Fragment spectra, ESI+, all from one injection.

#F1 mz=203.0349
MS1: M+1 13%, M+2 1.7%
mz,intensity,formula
129.033,6,C9H5O+ (C2H2O3 lost)
129.042,6,
131.051,8,C9H7O+ (C2O3 lost)
147.044,100,C9H7O2+ (C2O2 lost)
148.044,7,
148.052,6,
150.051,3,
175.041,6,C10H7O3+ (CO lost)
203.036,6,precursor
Result: Composition C11H7O4+; not identified further. May be an in-source fragment. RT = 1.4 min CE 20.

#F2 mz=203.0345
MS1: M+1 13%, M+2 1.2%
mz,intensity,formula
101.041,28,
103.058,10,
105.067,10,
110.106,13,
129.035,25,C9H5O+ (C2H2O3 lost)
131.008,10,
132.050,15,
145.002,11,
147.044,100,C9H7O2+ (C2O2 lost)
148.053,34,
159.043,13,
203.036,39,precursor
Result: Composition C11H7O4+; not identified further. May be an in-source fragment. RT = 0.9 min CE 20.

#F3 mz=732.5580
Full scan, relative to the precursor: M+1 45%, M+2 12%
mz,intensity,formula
245.223,6,
262.250,33,
263.242,12,
263.263,4,
272.258,6,C16H34NO2+
280.253,11,
280.263,21,C18H34NO+
281.260,5,
298.276,20,C18H36NO2+
316.291,4,
534.483,16,
535.473,4,C34H63O4+
535.501,3,
552.497,100,C34H66NO4+
553.499,35,
554.516,6,C34H68NO4+
570.507,84,C34H68NO5+
571.511,39,
572.513,9,
Result: Ion C40H78NO10+, likely [M+H]+ of C40H77NO10; structure open. Class: Sphingolipids. RT = 3.6 min CE 20.

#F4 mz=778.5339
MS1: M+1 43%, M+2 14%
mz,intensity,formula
184.073,100,C5H15NO4P+
778.535,22,precursor
Result: Fragments are those of a phosphatidylcholine. Mass fits PC 36:6, C44H76NO8P, as [M+H]+. RT = 3.7 min CE 20.

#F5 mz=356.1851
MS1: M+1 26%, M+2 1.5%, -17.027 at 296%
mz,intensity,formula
122.032,4,
129.030,4,
131.052,6,
137.136,39,
147.046,36,C9H7O2+
157.027,13,
159.048,8,
174.031,5,
175.036,11,
185.020,8,
199.042,6,C12H7O3+
203.036,100,C11H7O4+
204.041,5,
205.039,5,
219.031,5,
228.050,4,
243.057,6,
259.096,4,C15H15O4+ (C6H11N lost)
Result: Composition C21H26NO4+; not identified further. Another ion of the same compound would help confirm this. RT = 1.4 min CE 20.

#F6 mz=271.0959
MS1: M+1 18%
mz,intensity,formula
103.053,4,C8H7+
119.049,5,C8H7O+
131.050,16,C9H7O+
147.046,82,C9H7O2+
148.048,15,
158.029,4,
159.042,24,
160.046,4,
175.035,10,
203.035,100,C11H7O4+ (C5H8 lost)
204.034,9,
204.043,9,
218.023,7,
Result: Composition C16H15O4+; not identified further. RT = 0.8 min CE 20.

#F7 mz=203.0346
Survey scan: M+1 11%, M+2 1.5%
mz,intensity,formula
103.052,6,
119.055,9,
131.048,9,
131.057,8,
132.059,3,
147.045,100,C9H7O2+ (C2O2 lost)
148.048,12,
159.034,13,
159.049,15,
175.040,3,
203.033,25,precursor
Result: Composition C11H7O4+; not identified further. May be an in-source fragment. RT = 0.8 min CE 20.

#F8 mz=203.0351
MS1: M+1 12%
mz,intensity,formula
101.039,5,C8H5+
103.056,4,
119.054,4,
129.021,3,
129.034,12,C9H5O+ (C2H2O3 lost)
131.050,16,C9H7O+ (C2O3 lost)
147.044,100,C9H7O2+ (C2O2 lost)
148.048,13,
149.025,4,C8H5O3+ (C3H2O lost)
149.061,3,
157.030,7,
159.047,3,
175.041,10,C10H7O3+ (CO lost)
203.033,10,precursor
Result: Composition C11H7O4+; not identified further. Class: Coumarins and derivatives. May be an in-source fragment. RT = 1.3 min CE 20.

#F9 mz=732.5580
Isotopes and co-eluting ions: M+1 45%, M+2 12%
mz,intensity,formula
121.099,7,
156.895,4,
245.219,9,
262.250,24,
263.244,9,
263.261,3,
272.254,9,
280.261,28,
281.261,4,
298.273,14,C18H36NO2+
534.492,20,C34H64NO3+
535.481,7,
535.504,4,
552.497,100,C34H66NO4+
553.500,45,
554.498,8,C37H64NO2+
570.507,85,C34H68NO5+
571.511,38,
572.490,3,
Result: Ion C40H78NO10+, likely [M+H]+ of C40H77NO10; structure open. RT = 3.6 min CE 20.

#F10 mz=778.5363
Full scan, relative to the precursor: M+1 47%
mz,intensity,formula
184.073,100,C5H15NO4P+
185.077,6,
778.534,28,precursor
Result: Lipid: PC 36:6 (C44H76NO8P, [M+H]+). RT = 3.6 min CE 20.

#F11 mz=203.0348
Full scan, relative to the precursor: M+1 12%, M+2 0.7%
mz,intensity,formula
101.039,3,
105.035,7,C7H5O+ (C4H2O3 lost)
119.052,10,
129.035,7,C9H5O+ (C2H2O3 lost)
131.050,8,C9H7O+ (C2O3 lost)
131.089,4,
132.093,4,
147.046,100,C9H7O2+ (C2O2 lost)
148.049,4,
149.055,3,
203.031,6,
Result: Composition C11H7O4+; not identified further. May be an in-source fragment. RT = 1.4 min CE 20.

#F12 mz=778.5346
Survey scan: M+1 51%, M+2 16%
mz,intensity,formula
184.073,100,C5H15NO4P+
185.076,5,
778.534,23,precursor
Result: Ion C44H77NO8P+, likely [M+H]+ of C44H76NO8P; structure open. Class: Glycerophospholipids. RT = 3.6 min CE 20.

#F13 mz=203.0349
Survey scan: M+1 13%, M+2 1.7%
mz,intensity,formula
103.058,8,
129.037,10,
131.050,17,C9H7O+ (C2O3 lost)
147.045,100,C9H7O2+ (C2O2 lost)
148.041,4,
148.053,8,
157.035,4,
158.034,3,
175.041,7,C10H7O3+ (CO lost)
Result: Composition C11H7O4+; not identified further. May be an in-source fragment. RT = 1.4 min CE 20.

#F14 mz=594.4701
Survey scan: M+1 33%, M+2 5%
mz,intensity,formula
107.088,4,C8H11+
109.103,3,
121.099,8,
121.106,4,
127.043,10,
135.116,5,
136.126,5,
147.109,4,
147.119,17,C11H15+
148.123,3,
149.127,3,
175.149,8,C13H19+
189.167,4,
215.165,4,
215.177,6,
229.202,3,
235.237,4,
243.219,4,
244.219,7,
257.218,4,
261.267,4,
317.248,6,C21H33O2+
397.335,4,
397.383,100,C29H49+
398.383,31,C28H48N+
Result: Composition C35H64NO6+; not identified further. Class: Steroids and steroid derivatives. RT = 3.4 min CE 20.

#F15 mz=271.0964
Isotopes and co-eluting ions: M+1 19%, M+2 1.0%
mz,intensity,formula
119.048,4,
119.054,9,
129.034,5,C9H5O+
129.042,7,
131.052,33,
133.057,11,
147.045,100,C9H7O2+
148.051,6,
159.047,15,
175.043,10,
202.982,3,
203.028,25,
203.036,70,C11H7O4+ (C5H8 lost)
204.036,13,
Result: Composition C16H15O4+; not identified further. Class: Coumarins and derivatives. RT = 0.8 min CE 20.

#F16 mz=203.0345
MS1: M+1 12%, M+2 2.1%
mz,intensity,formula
101.041,3,
103.057,3,
129.035,13,C9H5O+ (C2H2O3 lost)
131.051,14,C9H7O+ (C2O3 lost)
147.045,100,C9H7O2+ (C2O2 lost)
148.046,12,
148.055,6,
149.026,5,
157.026,4,
175.040,13,C10H7O3+ (CO lost)
203.033,6,precursor
Result: Composition C11H7O4+; not identified further. Class: Coumarins and derivatives. RT = 1.3 min CE 20.

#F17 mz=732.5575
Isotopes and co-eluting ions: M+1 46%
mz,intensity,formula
245.226,4,
262.254,28,C18H32N+
263.238,6,C18H31O+
263.255,5,
272.256,8,
280.263,26,C18H34NO+
281.266,6,
298.274,12,C18H36NO2+
516.468,4,
534.483,20,
535.489,10,C38H63O+
552.497,100,C34H66NO4+
553.498,34,
554.506,6,
570.455,5,
570.506,72,
571.512,32,
572.503,3,
572.527,3,
Result: Ion C40H78NO10+, likely [M+H]+ of C40H77NO10; structure open. Class: Sphingolipids. RT = 3.7 min CE 20.

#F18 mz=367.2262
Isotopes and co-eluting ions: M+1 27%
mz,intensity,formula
107.050,11,C7H7O+
109.102,4,C8H13+
119.050,9,C8H7O+
149.130,3,
163.040,100,C9H7O3+
164.046,9,
189.058,3,
215.073,3,C13H11O3+
367.227,14,precursor
Result: Formula C24H30O3, ion [M+H]+. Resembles Umbelliprenin (CC(C)=CCCC(C)=CCCC(C)=CCOc1ccc2ccc(=O)oc2c1) but not peak for peak; possibly an isomer. RT = 2.5 min CE 20.

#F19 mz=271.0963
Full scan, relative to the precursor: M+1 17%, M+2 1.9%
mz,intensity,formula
119.052,8,
131.047,11,
131.056,18,
147.044,91,C9H7O2+
148.046,6,
159.047,18,
160.046,3,
175.041,9,C10H7O3+ (C6H8O lost)
203.034,100,C11H7O4+ (C5H8 lost)
204.044,5,
Result: [M+H]+, C16H14O4, CC(C)=CCOc1c2ccoc2cc2oc(=O)ccc12, isoimperatorin [level 2] Could also be Imperatorin (CC(C)=CCOc1c2occc2cc2ccc(=O)oc12). RT = 0.8 min CE 20.

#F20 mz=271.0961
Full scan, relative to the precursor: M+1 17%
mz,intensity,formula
103.055,7,C8H7+
119.045,5,
131.049,33,C9H7O+
147.045,85,C9H7O2+
148.049,9,
148.058,4,
149.047,4,
158.998,5,
159.041,9,
175.039,14,C10H7O3+ (C6H8O lost)
175.046,5,
176.045,5,
203.034,100,C11H7O4+ (C5H8 lost)
204.040,16,
Result: Composition C16H15O4+; not identified further. RT = 0.8 min CE 20.

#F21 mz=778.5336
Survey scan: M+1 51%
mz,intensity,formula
184.073,100,C5H15NO4P+
185.076,8,
778.533,25,
Result: Ion C44H77NO8P+, likely [M+H]+ of C44H76NO8P; structure open. RT = 3.6 min CE 20.

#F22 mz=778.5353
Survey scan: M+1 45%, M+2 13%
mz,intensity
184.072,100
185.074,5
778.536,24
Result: [M+H]+ of PC 36:6, C44H76NO8P (rule-based lipid annotation). RT = 3.6 min CE 20.

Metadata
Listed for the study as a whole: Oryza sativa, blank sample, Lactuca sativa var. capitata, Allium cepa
Mass spectrometer: Waters Xevo G2 Q-Tof
Sample metadata: organism: Glehnia littoralis; tissue: flower bud, flower
Data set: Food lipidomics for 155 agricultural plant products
